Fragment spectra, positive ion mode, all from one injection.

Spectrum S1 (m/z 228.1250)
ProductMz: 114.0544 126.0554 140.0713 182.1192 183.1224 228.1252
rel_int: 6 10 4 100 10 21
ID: Fragments: 182.1192 C10H16NO2+, 126.0554 C6H8NO2+, 114.0544 C5H8NO2+. Ion formula C11H18NO4+; adduct and structure open. Likely class: Carboxylic acids and derivatives. Eluted at 3.3 min.

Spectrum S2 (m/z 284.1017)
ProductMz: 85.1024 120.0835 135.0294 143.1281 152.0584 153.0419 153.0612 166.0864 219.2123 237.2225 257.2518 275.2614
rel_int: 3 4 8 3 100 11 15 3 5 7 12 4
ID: Main product ions: 153.0419 C5H5N4O2+, 152.0584 C5H6N5O+. C10H14N5O5+; most likely C10H13N5O5 as [M+H]+. No structure assigned. Likely class: Purine nucleosides. Eluted at 1.1 min.
Structure candidates for C10H13N5O5 [M+H]+, most likely first: Guanosine, Nc1nc2c(ncn2C2OC(CO)C(O)C2O)c(=O)[nH]1, p=0.04 | Crotonoside, Nc1nc(O)nc2c1ncn2C1OC(CO)C(O)C1O, p=0.04 | 7-beta-Ribofuranosylguanine, Nc1nc2ncn(C3OC(CO)C(O)C3O)c2c(=O)[nH]1, p=0.03 | not listed, p=0.89

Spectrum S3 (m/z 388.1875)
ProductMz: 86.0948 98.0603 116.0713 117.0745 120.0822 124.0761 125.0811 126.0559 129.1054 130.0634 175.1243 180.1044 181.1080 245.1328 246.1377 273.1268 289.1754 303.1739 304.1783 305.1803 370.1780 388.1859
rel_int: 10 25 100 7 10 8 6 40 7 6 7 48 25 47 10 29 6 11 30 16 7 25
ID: C20H26N3O5+; most likely C20H25N3O5 as [M+H]+. No structure assigned. Likely class: Carboxylic acids and derivatives. Eluted at 3.3 min.
Structure candidates for C20H25N3O5 [M+H]+, most likely first: O=CN1CCCC1C(=O)NC(Cc1ccccc1)C(=O)N1CCCC1C(=O)O (in silico), p=0.20 | not listed, p=0.80

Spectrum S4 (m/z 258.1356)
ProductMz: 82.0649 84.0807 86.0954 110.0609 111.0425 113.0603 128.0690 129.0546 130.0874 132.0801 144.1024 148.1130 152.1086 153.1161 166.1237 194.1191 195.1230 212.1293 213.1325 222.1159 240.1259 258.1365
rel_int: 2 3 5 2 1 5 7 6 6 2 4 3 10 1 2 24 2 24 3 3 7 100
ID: C12H20NO5+; most likely C12H19NO5 as [M+H]+. No structure assigned. Eluted at 2.9 min.

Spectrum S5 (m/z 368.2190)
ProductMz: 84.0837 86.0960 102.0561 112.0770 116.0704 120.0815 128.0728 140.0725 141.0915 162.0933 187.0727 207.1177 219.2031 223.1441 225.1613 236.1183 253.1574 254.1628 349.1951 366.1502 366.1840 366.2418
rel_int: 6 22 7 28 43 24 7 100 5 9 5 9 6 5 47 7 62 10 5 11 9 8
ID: Main product ions: 253.1574 C13H21N2O3+, 225.1613 C12H21N2O2+, 140.0725 C7H10NO2+, 120.0815 C8H10N+, 116.0704 C5H10NO2+, 112.0770 C6H10NO+. C18H30N3O5+; most likely C18H29N3O5 as [M+H]+. No structure assigned. Likely class: Polypeptides. Eluted at 3.0 min.
Structure candidates for C18H29N3O5 [M+H]+, most likely first: CCC(C)C(NC(=O)C1CCCN1C(C)=O)C(=O)N1CCCC1C(=O)O (in silico), p=0.09 | CC(=O)N1CCCC1C(=O)NC(CC(C)C)C(=O)N1CCCC1C(=O)O (in silico), p=0.08 | not listed, p=0.83

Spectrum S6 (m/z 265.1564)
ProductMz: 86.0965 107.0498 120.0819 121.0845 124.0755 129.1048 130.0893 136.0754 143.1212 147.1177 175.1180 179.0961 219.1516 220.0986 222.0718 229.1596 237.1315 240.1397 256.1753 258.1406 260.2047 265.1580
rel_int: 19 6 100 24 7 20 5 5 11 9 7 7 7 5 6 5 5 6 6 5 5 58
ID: C14H21N2O3+; most likely C14H20N2O3 as [M+H]+. No structure assigned. Likely class: Carboxylic acids and derivatives. Eluted at 2.1 min.
Structure candidates for C14H20N2O3 [M+H]+, most likely first: Phenylalanylvaline, CC(C)C(NC(=O)C(N)Cc1ccccc1)C(=O)O, p=0.22 | not listed, p=0.78

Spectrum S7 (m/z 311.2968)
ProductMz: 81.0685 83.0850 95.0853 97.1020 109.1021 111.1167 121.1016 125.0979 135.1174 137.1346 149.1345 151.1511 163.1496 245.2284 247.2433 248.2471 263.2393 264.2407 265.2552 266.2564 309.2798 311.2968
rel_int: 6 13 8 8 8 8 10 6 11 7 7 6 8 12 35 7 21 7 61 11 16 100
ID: Main product ions: 265.2552 C18H33O+, 263.2393 C18H31O+, 247.2433 C18H31+, 83.0850 C6H11+. Ion formula C20H39O2+; adduct and structure open. Likely class: Fatty Acyls. Eluted at 1.0 min.

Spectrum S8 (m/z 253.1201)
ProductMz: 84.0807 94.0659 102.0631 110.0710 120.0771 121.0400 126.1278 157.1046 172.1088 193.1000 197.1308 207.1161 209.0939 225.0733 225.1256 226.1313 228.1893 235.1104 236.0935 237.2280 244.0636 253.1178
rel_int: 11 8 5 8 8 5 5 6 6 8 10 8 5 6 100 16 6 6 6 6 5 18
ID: Peaks explained: 225.1256 C11H17N2O3+, 197.1308 C10H17N2O2+, 84.0807 C5H10N+. C12H17N2O4+; most likely C12H16N2O4 as [M+H]+. No structure assigned. Eluted at 2.6 min.

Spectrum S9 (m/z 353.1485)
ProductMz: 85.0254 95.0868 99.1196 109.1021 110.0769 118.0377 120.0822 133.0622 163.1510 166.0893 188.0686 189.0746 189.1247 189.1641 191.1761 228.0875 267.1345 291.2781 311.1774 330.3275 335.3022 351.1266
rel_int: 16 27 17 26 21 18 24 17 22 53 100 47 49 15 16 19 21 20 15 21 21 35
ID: Ion formula C18H22N2NaO4+; adduct and structure open. This ion alone may not settle the call. Eluted at 1.2 min.

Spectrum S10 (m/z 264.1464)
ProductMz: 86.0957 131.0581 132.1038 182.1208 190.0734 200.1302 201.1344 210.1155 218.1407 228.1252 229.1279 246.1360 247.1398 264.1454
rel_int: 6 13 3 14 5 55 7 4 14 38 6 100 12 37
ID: Assigned ions: 246.1360 C11H20NO5+, 228.1252 C11H18NO4+, 218.1407 C10H20NO4+, 200.1302 C10H18NO3+. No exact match. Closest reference: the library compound, CC(C)CC(NC(C=O)C(O)C(O)C(O)CO)C(=O)O ([M+H]+ 294.1547), shifted by -30.0106 (-CH2O). 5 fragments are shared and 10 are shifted. So [M+H]+ of C11H21NO6. The scaffold is a hypothesis. Eluted at 0.9 min.

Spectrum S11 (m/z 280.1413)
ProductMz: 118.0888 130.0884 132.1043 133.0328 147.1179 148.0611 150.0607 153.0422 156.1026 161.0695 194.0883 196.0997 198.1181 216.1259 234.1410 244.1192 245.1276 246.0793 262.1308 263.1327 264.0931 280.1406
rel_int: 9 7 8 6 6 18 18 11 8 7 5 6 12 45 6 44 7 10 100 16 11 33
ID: Assigned ions: 262.1308 C11H20NO6+, 244.1192 C11H18NO5+, 216.1259 C10H18NO4+, 148.0611 C5H10NO4+, 132.1043 C6H14NO2+, 118.0888 C5H12NO2+. C11H22NO7+; most likely C11H21NO7 as [M+H]+. No structure assigned. Likely class: Carboxylic acids and derivatives. Eluted at 0.5 min.
Structure candidates for C11H21NO7 [M+H]+, most likely first: N-(1-Deoxy-1-fructosyl)valine, CC(C)C(NCC1(O)OC(CO)C(O)C1O)C(=O)O, p=0.23 | CC(C)C(NCC(=O)C(O)C(O)C(O)CO)C(=O)O, p=0.12 | N-(1-deoxy-fructopyranos-1-yl)-valine betaine, CC(C)C(NCC1(O)OCC(O)C(O)C1O)C(=O)O, p=0.09 | CC(C)C(NC(C=O)C(O)C(O)C(O)CO)C(=O)O, p=0.07 | not listed, p=0.49

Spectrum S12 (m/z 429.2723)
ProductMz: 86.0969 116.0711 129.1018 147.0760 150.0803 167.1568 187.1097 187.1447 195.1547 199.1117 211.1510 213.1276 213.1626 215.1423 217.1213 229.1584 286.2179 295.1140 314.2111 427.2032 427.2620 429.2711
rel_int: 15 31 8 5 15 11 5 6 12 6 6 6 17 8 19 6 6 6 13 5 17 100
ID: Fragment formulas: 314.2111 C15H28N3O4+, 116.0711 C5H10NO2+, 86.0969 C5H12N+. C20H37N4O6+; most likely C20H36N4O6 as [M+H]+. No structure assigned. Eluted at 2.3 min.

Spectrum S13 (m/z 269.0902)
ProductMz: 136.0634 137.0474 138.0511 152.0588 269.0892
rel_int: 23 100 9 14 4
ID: Inosine, O=c1nc[nH]c2c1ncn2C1OC(CO)C(O)C1O; C10H12N4O5, [M+H]+. No standard was run. Likely class: Purine nucleosides. Eluted at 1.1 min.
Structure candidates for C10H12N4O5 [M+H]+, most likely first: Inosine, O=c1nc[nH]c2c1ncn2C1OC(CO)C(O)C1O, p=0.90 | not listed, p=0.10

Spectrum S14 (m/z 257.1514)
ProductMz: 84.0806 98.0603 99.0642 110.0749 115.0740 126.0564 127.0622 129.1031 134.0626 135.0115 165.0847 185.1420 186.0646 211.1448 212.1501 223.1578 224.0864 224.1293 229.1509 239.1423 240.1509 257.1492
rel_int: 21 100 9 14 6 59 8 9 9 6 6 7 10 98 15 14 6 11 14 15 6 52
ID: Fragments: 211.1448 C11H19N2O2+, 126.0564 C6H8NO2+, 98.0603 C5H8NO+, 84.0806 C5H10N+. C12H21N2O4+; most likely C12H20N2O4 as [M+H]+. No structure assigned. Likely class: Carboxylic acids and derivatives. Eluted at 2.5 min.

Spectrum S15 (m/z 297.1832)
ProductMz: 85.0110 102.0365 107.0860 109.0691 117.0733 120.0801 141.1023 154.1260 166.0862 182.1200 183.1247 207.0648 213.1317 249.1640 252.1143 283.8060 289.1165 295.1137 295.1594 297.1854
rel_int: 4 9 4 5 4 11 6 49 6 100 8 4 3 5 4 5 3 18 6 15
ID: Fragment formulas: 182.1200 C10H16NO2+, 120.0801 C8H10N+. C15H25N2O4+; most likely C15H24N2O4 as [M+H]+. No structure assigned. Eluted at 3.0 min.

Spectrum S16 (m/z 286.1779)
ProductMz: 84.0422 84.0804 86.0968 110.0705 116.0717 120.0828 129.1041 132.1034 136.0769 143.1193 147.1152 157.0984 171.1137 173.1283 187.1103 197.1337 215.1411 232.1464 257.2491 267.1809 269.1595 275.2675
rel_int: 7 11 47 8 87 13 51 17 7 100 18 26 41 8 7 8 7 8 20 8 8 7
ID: Fragments: 143.1193 C7H15N2O+, 116.0717 C5H10NO2+. C13H24N3O4+; most likely C13H23N3O4 as [M+H]+. No structure assigned. Likely class: Carboxylic acids and derivatives. Eluted at 2.2 min.
Structure candidates for C13H23N3O4 [M+H]+, most likely first: Gly-Leu-Pro, CC(C)CC(NC(=O)CN)C(=O)N1CCCC1C(=O)O, p=0.26 | Gly-Ile-Pro, CCC(C)C(NC(=O)CN)C(=O)N1CCCC1C(=O)O, p=0.11 | CC(C)CC(N)C(=O)NCC(=O)N1CCCC1C(=O)O, p=0.05 | not listed, p=0.58

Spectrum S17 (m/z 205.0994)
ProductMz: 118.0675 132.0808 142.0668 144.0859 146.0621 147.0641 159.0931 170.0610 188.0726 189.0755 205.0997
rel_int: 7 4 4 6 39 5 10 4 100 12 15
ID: Main product ions: 188.0726 C11H10NO2+, 159.0931 C10H11N2+, 146.0621 C9H8NO+, 118.0675 C8H8N+. Ion formula C11H13N2O2+; adduct and structure open. Likely class: Indoles and derivatives. Eluted at 1.6 min.

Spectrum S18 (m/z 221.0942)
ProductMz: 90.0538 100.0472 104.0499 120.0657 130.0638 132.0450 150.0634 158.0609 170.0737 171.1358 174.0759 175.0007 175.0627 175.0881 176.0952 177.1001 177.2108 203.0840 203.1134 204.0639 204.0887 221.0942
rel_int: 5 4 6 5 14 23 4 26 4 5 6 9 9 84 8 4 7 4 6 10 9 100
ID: Peaks explained: 175.0881 C10H11N2O+, 158.0609 C10H8NO+. C11H13N2O3+; most likely C11H12N2O3 as [M+H]+. No structure assigned. Eluted at 0.6 min.
Structure candidates for C11H12N2O3 [M+H]+, most likely first: Oxindolylalanine, NC(CC1C(=O)Nc2ccccc21)C(=O)O, p=0.21 | 2-hydroxy-tryptophan, NC(Cc1c(O)[nH]c2ccccc12)C(=O)O, p=0.08 | not listed, p=0.71

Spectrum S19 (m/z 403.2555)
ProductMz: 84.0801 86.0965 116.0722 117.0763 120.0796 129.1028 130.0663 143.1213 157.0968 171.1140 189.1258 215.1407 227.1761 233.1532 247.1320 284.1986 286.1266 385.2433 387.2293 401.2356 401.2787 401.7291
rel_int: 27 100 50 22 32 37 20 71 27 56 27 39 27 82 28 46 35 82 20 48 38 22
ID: Fragment formulas: 385.2433 C18H33N4O5+, 284.1986 C14H26N3O3+, 215.1407 C10H19N2O3+, 171.1140 C8H15N2O2+, 116.0722 C5H10NO2+, 86.0965 C5H12N+. C18H35N4O6+; most likely C18H34N4O6 as [M+H]+. No structure assigned. Eluted at 2.5 min.

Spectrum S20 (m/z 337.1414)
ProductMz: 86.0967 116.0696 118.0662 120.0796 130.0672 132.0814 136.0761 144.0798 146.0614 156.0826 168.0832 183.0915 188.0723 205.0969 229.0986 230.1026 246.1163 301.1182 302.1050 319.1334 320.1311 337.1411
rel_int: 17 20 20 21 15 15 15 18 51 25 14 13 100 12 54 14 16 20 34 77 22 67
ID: Ion formula C14H22N2NaO6+; adduct and structure open. This ion alone may not settle the call. Eluted at 1.9 min.

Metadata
Sample origin: Mus musculus
Mass spectrometer: maXis
Material: feces
Treatment: high-fat diet
Genotype: Cd8a knockout
Time: 11 months
Antibiotics: none
Method: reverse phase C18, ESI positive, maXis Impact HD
Extract: ethanol-water (9:1)
Health: NASH, HCC, CD8KO
Strain: C57Bl/6
Study: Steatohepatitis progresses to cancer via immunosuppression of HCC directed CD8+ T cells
